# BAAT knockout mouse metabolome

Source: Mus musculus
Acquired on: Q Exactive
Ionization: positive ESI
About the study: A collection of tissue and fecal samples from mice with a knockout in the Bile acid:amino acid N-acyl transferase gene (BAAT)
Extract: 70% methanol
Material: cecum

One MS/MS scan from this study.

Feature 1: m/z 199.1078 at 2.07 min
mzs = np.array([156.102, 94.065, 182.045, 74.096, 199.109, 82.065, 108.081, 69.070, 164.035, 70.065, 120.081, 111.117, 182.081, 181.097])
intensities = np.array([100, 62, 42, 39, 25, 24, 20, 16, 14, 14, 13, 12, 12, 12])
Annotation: Ion formula C9H15N2O3+; adduct and structure open. Confidence 0.99.
Peak assignments: 199.109: precursor | 182.081: C9H12NO3+ loss of NH3 | 181.097: C9H13N2O2+ loss of H2O | 156.102: C8H14NO2+ loss of HNCO | 120.081: C8H10N+ loss of CH5NO3 | 111.117: C8H15+ loss of CN2O3 | 108.081: C7H10N+ loss of C2H5NO3 | 94.065: C6H8N+ loss of C3H7NO3 | 82.065: C5H8N+ loss of C4H7NO3 | 74.096: C4H12N+ loss of C5H3NO3 | 70.065: C4H8N+ loss of C5H7NO3 | 69.070: C5H9+ loss of C4H6N2O3
